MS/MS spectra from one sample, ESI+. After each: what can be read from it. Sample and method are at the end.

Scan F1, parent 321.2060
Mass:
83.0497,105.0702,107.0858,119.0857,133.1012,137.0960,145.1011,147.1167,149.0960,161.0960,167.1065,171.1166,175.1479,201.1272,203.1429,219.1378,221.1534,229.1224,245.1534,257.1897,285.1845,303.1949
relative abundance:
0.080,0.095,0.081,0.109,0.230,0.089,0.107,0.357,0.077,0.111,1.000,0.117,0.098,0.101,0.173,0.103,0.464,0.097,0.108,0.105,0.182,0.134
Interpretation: Likely formula C19H28O4 ([M+H]+, ion C19H29O4+). Estimated probability 0.85. RT = 558 s.
Annotated peaks: 83.0497: C5H7O+ | 105.0702: C8H9+ | 107.0858: C8H11+ | 119.0857: C9H11+ | 137.0960: C9H13O+ | 147.1167: C11H15+ | 161.0960: C11H13O+ | 167.1065: C10H15O2+ | 171.1166: C13H15+ | 175.1479: C13H19+ | 201.1272: C14H17O+ | 203.1429: C14H19O+ | 219.1378: C14H19O2+ | 221.1534: C14H21O2+ | 245.1534: C16H21O2+ | 257.1897: C18H25O+ | 285.1845: C19H25O2+ | 303.1949: C19H27O3+

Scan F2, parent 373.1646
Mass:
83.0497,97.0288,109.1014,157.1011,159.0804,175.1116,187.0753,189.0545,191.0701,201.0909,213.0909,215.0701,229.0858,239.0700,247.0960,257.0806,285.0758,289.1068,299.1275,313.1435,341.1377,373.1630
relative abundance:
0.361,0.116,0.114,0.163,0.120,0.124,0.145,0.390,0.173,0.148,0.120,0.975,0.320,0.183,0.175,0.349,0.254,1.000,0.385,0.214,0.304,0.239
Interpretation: Ion formula probably C21H25O6+. Estimated probability 0.84. RT = 559 s.
Annotated peaks: 83.0497: C5H7O+ | 97.0288: C5H5O2+ | 109.1014: C8H13+ | 157.1011: C12H13+ | 159.0804: C11H11O+ | 175.1116: C12H15O+ | 187.0753: C12H11O2+ | 189.0545: C11H9O3+ | 191.0701: C11H11O3+ | 201.0909: C13H13O2+ | 213.0909: C14H13O2+ | 215.0701: C13H11O3+ | 229.0858: C14H13O3+ | 239.0700: C15H11O3+ | 247.0960: C14H15O4+ | 257.0806: C15H13O4+ | 285.0758: C16H13O5+ | 289.1068: C16H17O5+ | 299.1275: C18H19O4+ | 313.1435: C19H21O4+ | 341.1377: C20H21O5+ | 373.1630: C21H25O6+ (precursor)

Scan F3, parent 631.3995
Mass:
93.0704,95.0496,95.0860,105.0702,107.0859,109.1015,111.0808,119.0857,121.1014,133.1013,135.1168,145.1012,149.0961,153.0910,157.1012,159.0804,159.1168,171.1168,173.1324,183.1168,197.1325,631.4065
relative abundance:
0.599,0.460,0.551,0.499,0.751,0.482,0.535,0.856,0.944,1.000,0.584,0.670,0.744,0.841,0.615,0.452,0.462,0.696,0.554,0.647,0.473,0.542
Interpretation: Not annotated. RT = 560 s

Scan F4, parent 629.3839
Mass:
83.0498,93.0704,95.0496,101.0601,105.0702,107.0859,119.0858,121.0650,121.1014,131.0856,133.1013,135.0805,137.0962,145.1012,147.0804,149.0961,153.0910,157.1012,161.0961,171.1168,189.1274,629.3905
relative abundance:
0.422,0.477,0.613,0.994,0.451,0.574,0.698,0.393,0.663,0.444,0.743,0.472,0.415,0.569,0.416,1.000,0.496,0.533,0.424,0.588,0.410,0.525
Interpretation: Unassigned. RT = 561 s

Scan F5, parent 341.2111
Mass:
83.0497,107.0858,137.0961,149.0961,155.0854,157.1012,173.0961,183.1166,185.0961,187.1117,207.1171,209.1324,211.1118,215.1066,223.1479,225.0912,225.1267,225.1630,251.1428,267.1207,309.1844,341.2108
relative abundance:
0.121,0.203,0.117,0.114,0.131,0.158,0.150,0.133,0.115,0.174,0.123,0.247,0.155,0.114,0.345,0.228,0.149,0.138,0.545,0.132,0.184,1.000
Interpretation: Composition C22H29O3+; not identified further. Estimated probability 1.00. RT = 564 s.
Annotated peaks: 83.0497: C5H7O+ | 107.0858: C8H11+ | 137.0961: C9H13O+ | 155.0854: C12H11+ | 157.1012: C12H13+ | 173.0961: C12H13O+ | 183.1166: C14H15+ | 185.0961: C13H13O+ | 187.1117: C13H15O+ | 207.1171: C16H15+ | 209.1324: C16H17+ | 211.1118: C15H15O+ | 215.1066: C14H15O2+ | 223.1479: C17H19+ | 225.0912: C15H13O2+ | 225.1267: C16H17O+ | 225.1630: C17H21+ | 251.1428: C18H19O+ | 309.1844: C21H25O2+ | 341.2108: C22H29O3+ (precursor)

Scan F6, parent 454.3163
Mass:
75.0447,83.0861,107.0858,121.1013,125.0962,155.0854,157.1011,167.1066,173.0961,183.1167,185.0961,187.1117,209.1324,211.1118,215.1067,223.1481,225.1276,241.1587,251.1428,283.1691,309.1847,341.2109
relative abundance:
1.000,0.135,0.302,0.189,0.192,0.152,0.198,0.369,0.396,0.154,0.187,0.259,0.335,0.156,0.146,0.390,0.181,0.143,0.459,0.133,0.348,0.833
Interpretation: Likely formula C25H40O6 ([M+NH4]+, ion C25H44NO6+). Estimated probability 0.95. RT = 565 s.
Annotated peaks: 75.0447: C3H7O2+ | 83.0861: C6H11+ | 107.0858: C8H11+ | 125.0962: C8H13O+ | 155.0854: C12H11+ | 157.1011: C12H13+ | 167.1066: C10H15O2+ | 173.0961: C12H13O+ | 183.1167: C14H15+ | 185.0961: C13H13O+ | 187.1117: C13H15O+ | 209.1324: C16H17+ | 211.1118: C15H15O+ | 215.1067: C14H15O2+ | 223.1481: C17H19+ | 225.1276: C16H17O+ | 241.1587: C17H21O+ | 341.2109: C22H29O3+

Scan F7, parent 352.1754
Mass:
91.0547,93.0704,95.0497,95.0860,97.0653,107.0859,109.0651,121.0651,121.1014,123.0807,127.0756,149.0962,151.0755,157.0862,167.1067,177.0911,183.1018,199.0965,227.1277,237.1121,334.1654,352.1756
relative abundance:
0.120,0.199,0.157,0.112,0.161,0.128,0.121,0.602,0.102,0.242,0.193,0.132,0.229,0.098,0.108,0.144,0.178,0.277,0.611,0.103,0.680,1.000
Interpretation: Composition C18H26NO6+; not identified further. Estimated probability 0.99. RT = 565 s.
Annotated peaks: 91.0547: C7H7+ | 93.0704: C7H9+ | 95.0497: C6H7O+ | 95.0860: C7H11+ | 97.0653: C6H9O+ | 107.0859: C8H11+ | 109.0651: C7H9O+ | 121.0651: C8H9O+ | 127.0756: C7H11O2+ | 151.0755: C9H11O2+ | 157.0862: C8H13O3+ | 167.1067: C10H15O2+ | 177.0911: C11H13O2+ | 183.1018: C10H15O3+ | 199.0965: C10H15O4+ | 227.1277: C12H19O4+ | 237.1121: C13H17O4+ | 334.1654: C18H24NO5+ | 352.1756: C18H26NO6+ (precursor)

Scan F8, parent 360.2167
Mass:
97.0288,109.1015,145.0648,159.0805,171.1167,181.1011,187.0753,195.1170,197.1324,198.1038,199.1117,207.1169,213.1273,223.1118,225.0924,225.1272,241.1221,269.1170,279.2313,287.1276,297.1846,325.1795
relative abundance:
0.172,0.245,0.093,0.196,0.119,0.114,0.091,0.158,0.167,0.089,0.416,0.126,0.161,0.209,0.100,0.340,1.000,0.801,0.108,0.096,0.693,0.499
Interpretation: Likely formula C21H26O4 ([M+NH4]+, ion C21H30NO4+). Estimated probability 0.95. RT = 566 s.
Annotated peaks: 97.0288: C5H5O2+ | 109.1015: C8H13+ | 145.0648: C10H9O+ | 159.0805: C11H11O+ | 171.1167: C13H15+ | 181.1011: C14H13+ | 187.0753: C12H11O2+ | 195.1170: C15H15+ | 197.1324: C15H17+ | 199.1117: C14H15O+ | 213.1273: C15H17O+ | 225.1272: C16H17O+ | 241.1221: C16H17O2+ | 287.1276: C17H19O4+ | 297.1846: C20H25O2+ | 325.1795: C21H25O3+

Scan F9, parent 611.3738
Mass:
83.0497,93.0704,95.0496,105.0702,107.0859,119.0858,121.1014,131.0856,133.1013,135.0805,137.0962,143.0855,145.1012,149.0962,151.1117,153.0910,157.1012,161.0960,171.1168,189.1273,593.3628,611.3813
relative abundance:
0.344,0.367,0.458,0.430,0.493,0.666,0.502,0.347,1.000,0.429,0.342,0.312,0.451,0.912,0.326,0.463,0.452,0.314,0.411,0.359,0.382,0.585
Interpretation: No confident match or formula. RT = 567 s

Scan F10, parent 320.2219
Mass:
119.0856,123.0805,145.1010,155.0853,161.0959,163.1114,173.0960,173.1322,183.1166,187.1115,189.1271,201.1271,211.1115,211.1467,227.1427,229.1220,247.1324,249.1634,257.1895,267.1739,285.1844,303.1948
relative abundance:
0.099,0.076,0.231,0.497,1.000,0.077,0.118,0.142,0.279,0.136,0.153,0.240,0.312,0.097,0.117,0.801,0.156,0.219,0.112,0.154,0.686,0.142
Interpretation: Likely formula C19H26O3 ([M+NH4]+, ion C19H30NO3+). Estimated probability 0.99. RT = 569 s.
Annotated peaks: 119.0856: C9H11+ | 155.0853: C12H11+ | 161.0959: C11H13O+ | 163.1114: C11H15O+ | 173.0960: C12H13O+ | 173.1322: C13H17+ | 187.1115: C13H15O+ | 189.1271: C13H17O+ | 201.1271: C14H17O+ | 227.1427: C16H19O+ | 247.1324: C15H19O3+ | 249.1634: C19H21+ | 257.1895: C18H25O+ | 267.1739: C19H23O+ | 285.1844: C19H25O2+ | 303.1948: C19H27O3+

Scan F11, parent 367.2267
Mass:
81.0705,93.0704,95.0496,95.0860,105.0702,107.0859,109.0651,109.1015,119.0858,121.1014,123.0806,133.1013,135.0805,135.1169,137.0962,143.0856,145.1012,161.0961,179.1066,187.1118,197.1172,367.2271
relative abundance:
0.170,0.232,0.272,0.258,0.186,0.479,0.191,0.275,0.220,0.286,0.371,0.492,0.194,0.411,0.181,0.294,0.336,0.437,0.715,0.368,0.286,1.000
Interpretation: Composition C24H31O3+; not identified further. Estimated probability 1.00. RT = 570 s.
Annotated peaks: 81.0705: C6H9+ | 93.0704: C7H9+ | 95.0496: C6H7O+ | 95.0860: C7H11+ | 105.0702: C8H9+ | 107.0859: C8H11+ | 109.0651: C7H9O+ | 109.1015: C8H13+ | 119.0858: C9H11+ | 135.1169: C10H15+ | 137.0962: C9H13O+ | 143.0856: C11H11+ | 161.0961: C11H13O+ | 179.1066: C11H15O2+ | 187.1118: C13H15O+ | 197.1172: C11H17O3+ | 367.2271: C24H31O3+ (precursor)

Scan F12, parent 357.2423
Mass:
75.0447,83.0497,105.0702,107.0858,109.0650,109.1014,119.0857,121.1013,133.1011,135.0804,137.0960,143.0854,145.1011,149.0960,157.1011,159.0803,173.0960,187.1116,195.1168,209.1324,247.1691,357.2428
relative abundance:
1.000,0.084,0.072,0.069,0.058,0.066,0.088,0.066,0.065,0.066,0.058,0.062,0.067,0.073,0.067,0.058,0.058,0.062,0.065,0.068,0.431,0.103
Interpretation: Composition C23H33O3+; not identified further. Estimated probability 0.97. RT = 572 s.
Annotated peaks: 75.0447: C3H7O2+ | 83.0497: C5H7O+ | 105.0702: C8H9+ | 107.0858: C8H11+ | 109.0650: C7H9O+ | 109.1014: C8H13+ | 119.0857: C9H11+ | 137.0960: C9H13O+ | 143.0854: C11H11+ | 157.1011: C12H13+ | 159.0803: C11H11O+ | 173.0960: C12H13O+ | 187.1116: C13H15O+ | 195.1168: C15H15+ | 209.1324: C16H17+ | 247.1691: C16H23O2+ | 357.2428: C23H33O3+ (precursor)

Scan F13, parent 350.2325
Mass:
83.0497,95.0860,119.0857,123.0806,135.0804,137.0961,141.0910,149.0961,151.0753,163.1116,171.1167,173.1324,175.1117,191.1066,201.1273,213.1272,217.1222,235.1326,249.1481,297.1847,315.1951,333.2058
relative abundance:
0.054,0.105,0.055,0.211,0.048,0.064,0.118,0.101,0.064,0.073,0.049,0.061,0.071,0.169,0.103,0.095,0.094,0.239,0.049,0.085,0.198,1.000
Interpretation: Likely formula C20H28O4 ([M+NH4]+, ion C20H32NO4+). Estimated probability 0.99. RT = 573 s.
Annotated peaks: 83.0497: C5H7O+ | 95.0860: C7H11+ | 119.0857: C9H11+ | 137.0961: C9H13O+ | 141.0910: C8H13O2+ | 151.0753: C9H11O2+ | 163.1116: C11H15O+ | 171.1167: C13H15+ | 173.1324: C13H17+ | 175.1117: C12H15O+ | 191.1066: C12H15O2+ | 201.1273: C14H17O+ | 217.1222: C14H17O2+ | 235.1326: C14H19O3+ | 249.1481: C15H21O3+ | 297.1847: C20H25O2+ | 315.1951: C20H27O3+ | 333.2058: C20H29O4+

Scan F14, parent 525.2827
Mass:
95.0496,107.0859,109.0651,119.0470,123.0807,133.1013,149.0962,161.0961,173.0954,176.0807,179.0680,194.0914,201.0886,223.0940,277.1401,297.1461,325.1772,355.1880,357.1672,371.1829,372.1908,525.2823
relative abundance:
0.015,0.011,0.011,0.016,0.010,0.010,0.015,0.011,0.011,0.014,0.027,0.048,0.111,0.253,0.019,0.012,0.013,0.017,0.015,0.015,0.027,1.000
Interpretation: Likely formula C29H42O7 ([M+Na]+, ion C29H42NaO7+). Estimated probability 0.99. RT = 573 s.
Annotated peaks: 95.0496: C6H7O+ | 107.0859: C8H11+ | 109.0651: C7H9O+ | 119.0470: C6H8NaO+ | 161.0961: C11H13O+ | 173.0954: C12H13O+ | 179.0680: C8H12NaO3+ | 201.0886: C11H14NaO2+ | 223.0940: C10H16NaO4+ | 297.1461: C17H22NaO3+ | 325.1772: C19H26NaO3+ | 355.1880: C20H28NaO4+ | 357.1672: C19H26NaO5+ | 371.1829: C20H28NaO5+ | 372.1908: C20H29NaO5+• | 525.2823: C29H42NaO7+ (precursor)

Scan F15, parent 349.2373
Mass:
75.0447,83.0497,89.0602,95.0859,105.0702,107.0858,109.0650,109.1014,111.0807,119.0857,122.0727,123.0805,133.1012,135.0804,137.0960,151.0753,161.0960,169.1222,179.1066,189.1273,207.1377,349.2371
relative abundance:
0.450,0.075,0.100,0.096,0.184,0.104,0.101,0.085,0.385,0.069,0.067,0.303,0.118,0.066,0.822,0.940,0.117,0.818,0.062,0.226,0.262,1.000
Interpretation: Composition C21H33O4+; not identified further. Estimated probability 1.00. RT = 574 s.
Annotated peaks: 75.0447: C3H7O2+ | 83.0497: C5H7O+ | 95.0859: C7H11+ | 105.0702: C8H9+ | 107.0858: C8H11+ | 109.0650: C7H9O+ | 109.1014: C8H13+ | 111.0807: C7H11O+ | 119.0857: C9H11+ | 137.0960: C9H13O+ | 151.0753: C9H11O2+ | 161.0960: C11H13O+ | 169.1222: C10H17O2+ | 179.1066: C11H15O2+ | 189.1273: C13H17O+ | 207.1377: C13H19O2+ | 349.2371: C21H33O4+ (precursor)

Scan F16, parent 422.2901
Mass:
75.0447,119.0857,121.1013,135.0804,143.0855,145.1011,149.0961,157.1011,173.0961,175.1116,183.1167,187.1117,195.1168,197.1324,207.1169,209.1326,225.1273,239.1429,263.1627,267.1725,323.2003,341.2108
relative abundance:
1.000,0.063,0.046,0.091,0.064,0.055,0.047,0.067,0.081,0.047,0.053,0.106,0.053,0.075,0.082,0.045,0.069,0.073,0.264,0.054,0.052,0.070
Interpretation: Likely formula C24H36O5 ([M+NH4]+, ion C24H40NO5+). Estimated probability 0.94. RT = 576 s.
Annotated peaks: 75.0447: C3H7O2+ | 119.0857: C9H11+ | 143.0855: C11H11+ | 157.1011: C12H13+ | 173.0961: C12H13O+ | 175.1116: C12H15O+ | 183.1167: C14H15+ | 187.1117: C13H15O+ | 195.1168: C15H15+ | 197.1324: C15H17+ | 207.1169: C16H15+ | 209.1326: C16H17+ | 225.1273: C16H17O+ | 323.2003: C22H27O2+ | 341.2108: C22H29O3+

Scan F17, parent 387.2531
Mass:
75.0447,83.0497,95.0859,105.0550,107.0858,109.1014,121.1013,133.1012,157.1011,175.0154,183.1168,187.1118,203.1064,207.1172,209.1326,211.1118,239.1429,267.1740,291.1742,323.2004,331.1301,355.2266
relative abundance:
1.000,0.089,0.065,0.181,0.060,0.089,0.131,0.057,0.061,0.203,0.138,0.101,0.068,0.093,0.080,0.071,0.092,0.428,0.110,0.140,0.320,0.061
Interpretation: Composition C24H35O4+; not identified further. Estimated probability 0.97. RT = 576 s.
Annotated peaks: 75.0447: C3H7O2+ | 83.0497: C5H7O+ | 95.0859: C7H11+ | 105.0550: C4H9O3+ | 107.0858: C8H11+ | 109.1014: C8H13+ | 157.1011: C12H13+ | 183.1168: C14H15+ | 187.1118: C13H15O+ | 203.1064: C13H15O2+ | 207.1172: C16H15+ | 209.1326: C16H17+ | 211.1118: C15H15O+ | 239.1429: C17H19O+ | 267.1740: C19H23O+ | 291.1742: C21H23O+ | 323.2004: C22H27O2+ | 355.2266: C23H31O3+

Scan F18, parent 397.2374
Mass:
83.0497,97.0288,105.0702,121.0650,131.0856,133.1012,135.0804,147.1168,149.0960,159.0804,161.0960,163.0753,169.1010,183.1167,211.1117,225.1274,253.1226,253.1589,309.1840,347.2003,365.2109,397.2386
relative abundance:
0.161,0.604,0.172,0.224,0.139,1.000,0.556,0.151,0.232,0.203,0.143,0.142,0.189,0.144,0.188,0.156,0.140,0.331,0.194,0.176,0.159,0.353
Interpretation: Composition C25H33O4+; not identified further. Estimated probability 1.00. RT = 577 s.
Annotated peaks: 83.0497: C5H7O+ | 97.0288: C5H5O2+ | 105.0702: C8H9+ | 121.0650: C8H9O+ | 131.0856: C10H11+ | 147.1168: C11H15+ | 159.0804: C11H11O+ | 161.0960: C11H13O+ | 163.0753: C10H11O2+ | 169.1010: C13H13+ | 183.1167: C14H15+ | 211.1117: C15H15O+ | 225.1274: C16H17O+ | 253.1226: C17H17O2+ | 253.1589: C18H21O+ | 347.2003: C24H27O2+ | 365.2109: C24H29O3+ | 397.2386: C25H33O4+ (precursor)

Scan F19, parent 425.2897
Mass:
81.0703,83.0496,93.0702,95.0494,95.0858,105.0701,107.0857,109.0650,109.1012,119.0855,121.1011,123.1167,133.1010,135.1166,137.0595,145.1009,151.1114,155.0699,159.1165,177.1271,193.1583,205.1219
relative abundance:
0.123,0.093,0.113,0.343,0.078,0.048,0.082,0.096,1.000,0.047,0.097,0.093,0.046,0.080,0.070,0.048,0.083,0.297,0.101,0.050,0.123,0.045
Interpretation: Composition C24H41O6+; not identified further. Estimated probability 1.00. RT = 577 s.
Annotated peaks: 81.0703: C6H9+ | 83.0496: C5H7O+ | 93.0702: C7H9+ | 95.0494: C6H7O+ | 95.0858: C7H11+ | 105.0701: C8H9+ | 107.0857: C8H11+ | 109.0650: C7H9O+ | 109.1012: C8H13+ | 119.0855: C9H11+ | 123.1167: C9H15+ | 135.1166: C10H15+ | 137.0595: C8H9O2+ | 151.1114: C10H15O+ | 155.0699: C8H11O3+ | 159.1165: C12H15+ | 177.1271: C12H17O+ | 193.1583: C13H21O+ | 205.1219: C13H17O2+

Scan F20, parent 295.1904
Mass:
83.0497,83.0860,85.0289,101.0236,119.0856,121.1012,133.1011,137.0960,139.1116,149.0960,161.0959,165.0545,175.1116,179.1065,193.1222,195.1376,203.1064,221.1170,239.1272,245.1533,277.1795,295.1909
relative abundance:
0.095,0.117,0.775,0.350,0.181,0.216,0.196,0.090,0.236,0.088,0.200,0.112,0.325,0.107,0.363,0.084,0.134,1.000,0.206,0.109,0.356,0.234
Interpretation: Likely formula C17H26O4 ([M+H]+, ion C17H27O4+). Estimated probability 0.84. RT = 578 s.
Annotated peaks: 83.0497: C5H7O+ | 83.0860: C6H11+ | 85.0289: C4H5O2+ | 101.0236: C4H5O3+ | 119.0856: C9H11+ | 137.0960: C9H13O+ | 139.1116: C9H15O+ | 161.0959: C11H13O+ | 165.0545: C9H9O3+ | 175.1116: C12H15O+ | 179.1065: C11H15O2+ | 193.1222: C12H17O2+ | 195.1376: C12H19O2+ | 221.1170: C13H17O3+ | 239.1272: C13H19O4+ | 245.1533: C16H21O2+ | 277.1795: C17H25O3+ | 295.1909: C17H27O4+ (precursor)

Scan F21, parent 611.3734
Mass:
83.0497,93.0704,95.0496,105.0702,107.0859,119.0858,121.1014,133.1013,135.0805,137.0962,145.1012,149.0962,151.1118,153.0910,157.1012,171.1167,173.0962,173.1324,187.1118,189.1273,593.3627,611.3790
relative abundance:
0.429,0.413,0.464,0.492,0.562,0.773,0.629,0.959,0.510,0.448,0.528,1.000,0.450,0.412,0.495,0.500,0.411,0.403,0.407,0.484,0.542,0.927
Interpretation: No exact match. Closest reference: Astaxanthin, CC(C=CC=C(C)C=CC1C(C)C(=O)C(=O)CC1(C)C)=CC=CC=C(C)C=CC=C(C)C=CC1C(C)C(=O)C(=O)CC1(C)C ([M+H]+ 597.3938), shifted by +13.9793 (+O -H2). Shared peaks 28, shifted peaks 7. Ion C40H51O5+, neutral C40H50O5. Treat the relationship as a lead only. RT = 578 s.
Annotated peaks: 83.0497: C5H7O+ | 93.0704: C7H9+ | 95.0496: C6H7O+ | 105.0702: C8H9+ | 107.0859: C8H11+ | 119.0858: C9H11+ | 137.0962: C9H13O+ | 157.1012: C12H13+ | 171.1167: C13H15+ | 173.0962: C12H13O+ | 173.1324: C13H17+ | 187.1118: C13H15O+ | 189.1273: C13H17O+ | 611.3790: C40H51O5+ (precursor)

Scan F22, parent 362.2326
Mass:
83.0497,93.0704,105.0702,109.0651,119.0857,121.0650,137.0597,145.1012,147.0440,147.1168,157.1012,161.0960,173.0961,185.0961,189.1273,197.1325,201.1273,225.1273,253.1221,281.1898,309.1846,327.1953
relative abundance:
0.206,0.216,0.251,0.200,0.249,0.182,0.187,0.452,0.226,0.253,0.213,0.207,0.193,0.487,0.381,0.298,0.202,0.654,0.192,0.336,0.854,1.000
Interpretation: Composition C21H32NO4+; not identified further. Estimated probability 0.99. RT = 579 s.
Annotated peaks: 83.0497: C5H7O+ | 93.0704: C7H9+ | 105.0702: C8H9+ | 109.0651: C7H9O+ | 119.0857: C9H11+ | 121.0650: C8H9O+ | 137.0597: C8H9O2+ | 147.0440: C9H7O2+ | 147.1168: C11H15+ | 157.1012: C12H13+ | 161.0960: C11H13O+ | 173.0961: C12H13O+ | 185.0961: C13H13O+ | 189.1273: C13H17O+ | 197.1325: C15H17+ | 201.1273: C14H17O+ | 281.1898: C20H25O+ | 309.1846: C21H25O2+ | 327.1953: C21H27O3+

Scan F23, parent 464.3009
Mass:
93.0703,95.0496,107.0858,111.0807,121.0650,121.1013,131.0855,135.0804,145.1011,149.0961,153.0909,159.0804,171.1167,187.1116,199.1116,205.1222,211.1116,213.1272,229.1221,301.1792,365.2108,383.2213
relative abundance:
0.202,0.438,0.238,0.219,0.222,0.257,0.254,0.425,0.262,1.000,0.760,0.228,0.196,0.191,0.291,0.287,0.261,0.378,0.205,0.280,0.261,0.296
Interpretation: Composition C26H42NO6+; not identified further. Estimated probability 0.99. RT = 579 s.
Annotated peaks: 93.0703: C7H9+ | 95.0496: C6H7O+ | 107.0858: C8H11+ | 111.0807: C7H11O+ | 121.0650: C8H9O+ | 131.0855: C10H11+ | 153.0909: C9H13O2+ | 159.0804: C11H11O+ | 171.1167: C13H15+ | 187.1116: C13H15O+ | 199.1116: C14H15O+ | 205.1222: C13H17O2+ | 211.1116: C15H15O+ | 213.1272: C15H17O+ | 229.1221: C15H17O2+ | 301.1792: C19H25O3+ | 365.2108: C24H29O3+ | 383.2213: C24H31O4+

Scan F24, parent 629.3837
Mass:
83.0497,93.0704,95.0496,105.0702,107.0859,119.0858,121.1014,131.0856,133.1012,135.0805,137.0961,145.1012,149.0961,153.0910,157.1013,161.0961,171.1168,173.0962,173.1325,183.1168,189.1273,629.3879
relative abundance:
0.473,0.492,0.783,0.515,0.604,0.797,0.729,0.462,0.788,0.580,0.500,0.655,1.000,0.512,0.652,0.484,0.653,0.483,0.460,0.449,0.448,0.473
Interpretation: Likely formula C40H52O6 ([M+H]+, ion C40H53O6+). Class: Prenol lipids. Estimated probability 0.93. RT = 581 s.
Annotated peaks: 83.0497: C5H7O+ | 93.0704: C7H9+ | 95.0496: C6H7O+ | 105.0702: C8H9+ | 107.0859: C8H11+ | 119.0858: C9H11+ | 131.0856: C10H11+ | 137.0961: C9H13O+ | 153.0910: C9H13O2+ | 157.1013: C12H13+ | 161.0961: C11H13O+ | 171.1168: C13H15+ | 173.0962: C12H13O+ | 173.1325: C13H17+ | 183.1168: C14H15+ | 189.1273: C13H17O+ | 629.3879: C40H53O6+ (precursor)

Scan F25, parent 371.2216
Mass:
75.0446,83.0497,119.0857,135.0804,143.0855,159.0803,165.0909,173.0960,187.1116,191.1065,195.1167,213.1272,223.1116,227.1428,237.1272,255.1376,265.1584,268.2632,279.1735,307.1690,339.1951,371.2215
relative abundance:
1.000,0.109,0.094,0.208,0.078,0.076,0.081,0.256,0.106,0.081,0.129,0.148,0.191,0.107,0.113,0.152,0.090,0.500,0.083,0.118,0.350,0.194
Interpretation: Composition C23H31O4+; not identified further. Estimated probability 0.99. RT = 583 s.
Annotated peaks: 75.0446: C3H7O2+ | 83.0497: C5H7O+ | 119.0857: C9H11+ | 143.0855: C11H11+ | 159.0803: C11H11O+ | 165.0909: C10H13O2+ | 173.0960: C12H13O+ | 187.1116: C13H15O+ | 191.1065: C12H15O2+ | 195.1167: C15H15+ | 213.1272: C15H17O+ | 223.1116: C16H15O+ | 227.1428: C16H19O+ | 237.1272: C17H17O+ | 255.1376: C17H19O2+ | 265.1584: C19H21O+ | 307.1690: C21H23O2+ | 339.1951: C22H27O3+ | 371.2215: C23H31O4+ (precursor)

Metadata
Source given for the study: Bacillariophyta
MS platform: Q Exactive
Preparation in this study: Culture extracts concentrated by PPL solid-phase extraction; analysed on a Q Exactive LC-MS.
This injection: extract: PPL solid-phase extraction
Study: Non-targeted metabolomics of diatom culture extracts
